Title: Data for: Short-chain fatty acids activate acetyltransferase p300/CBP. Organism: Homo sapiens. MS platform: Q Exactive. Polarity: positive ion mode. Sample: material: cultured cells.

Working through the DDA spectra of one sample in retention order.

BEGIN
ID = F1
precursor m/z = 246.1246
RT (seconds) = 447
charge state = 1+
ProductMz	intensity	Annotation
143.061	586	C9H7N2+
144.069	1026	C9H8N2+•
145.077	779	C9H9N2+
160.087	1129	C9H10N3+ loss of C4H6O2
186.103	10000	C11H12N3+ loss of C2H4O2
187.107	706
196.088	1870	C12H10N3+ loss of CH6O2
214.098	8330	C12H12N3O+ loss of CH4O
215.102	825
246.125	2942	C13H16N3O2+ (precursor)
END
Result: C13H16N3O2+; most likely C13H15N3O2 as [M+H]+. No structure assigned. Estimated probability 1.00.
Ranked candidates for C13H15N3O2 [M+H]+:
- 0.08 COC(C)C(=O)NNc1ccc2ccccc2n1 (in silico)
- 0.04 COC(C)C(=O)NNC=C1C=Nc2ccccc21 (in silico)
- 0.88 other

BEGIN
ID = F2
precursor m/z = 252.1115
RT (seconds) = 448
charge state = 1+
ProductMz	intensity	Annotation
59.020	238
70.066	3298	C4H8N+
90.056	282
92.042	316
98.985	340
112.076	4148	C6H10NO+
116.924	309
140.071	585
143.070	315
166.051	280
176.148	286
189.048	300
193.085	330
241.988	471
252.112	10000	C13H15N3NaO+ (precursor)
END
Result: C13H15N3NaO+; most likely C13H15N3O as [M+Na]+. No structure assigned. Another ion of the same compound would help confirm this. Estimated probability 0.92.

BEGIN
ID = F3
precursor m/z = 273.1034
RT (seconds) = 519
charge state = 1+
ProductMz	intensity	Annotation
128.050	79	C9H6N+
245.108	142	C17H13N2+ loss of CO
255.092	135	C18H11N2+ loss of H2O
273.103	10000	C18H13N2O+ (precursor)
END
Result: C18H13N2O+; most likely C18H12N2O as [M+H]+. No structure assigned. Estimated probability 0.98.
Ranked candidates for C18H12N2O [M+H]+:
- 0.21 3-(quinolin-2-ylmethylidene)-1H-indol-2-one, O=C1Nc2ccccc2C1=Cc1ccc2ccccc2n1
- 0.04 2-quinolin-2-ylquinolin-3-ol, Oc1cc2ccccc2nc1-c1ccc2ccccc2n1
- 0.75 other

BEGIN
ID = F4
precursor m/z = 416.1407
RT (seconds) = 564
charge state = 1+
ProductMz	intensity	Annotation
130.066	1801	C9H8N+
144.069	1031
145.077	3016	C9H9N2+
231.092	658
233.108	879
247.124	3095
259.124	1510
270.103	465
272.119	6772
273.123	1112
287.096	597	C14H12FN4O2+
287.130	10000	C13H14FN7+•
288.133	1881
388.145	711	C16H16F2N9O+ loss of CO
398.129	961	C17H14F2N9O+ loss of H2O
399.129	425
416.143	5003	C17H16F2N9O2+ (precursor)
END
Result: Formula only (level 4): C17H15F2N9O2, [M+H]+.

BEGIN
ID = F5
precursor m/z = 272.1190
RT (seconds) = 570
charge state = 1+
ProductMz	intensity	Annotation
128.050	51	C9H6N+
245.108	815	C17H13N2+ loss of HCN
246.112	86
255.092	53	C18H11N2+ loss of NH3
270.104	684
272.119	10000	C18H14N3+ (precursor)
END
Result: Ion formula C18H14N3+; adduct and structure open. Estimated probability 0.99.

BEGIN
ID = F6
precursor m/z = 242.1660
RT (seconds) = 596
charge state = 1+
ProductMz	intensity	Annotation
98.097	667	C6H12N+
144.069	6680	C9H8N2+•
145.077	9053	C9H9N2+ loss of C6H11N
146.080	706
225.139	1381	C15H17N2+ loss of NH3
242.166	10000	C15H20N3+ (precursor)
END
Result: C15H20N3+; most likely C15H19N3 as [M+H]+. No structure assigned. Estimated probability 0.99.
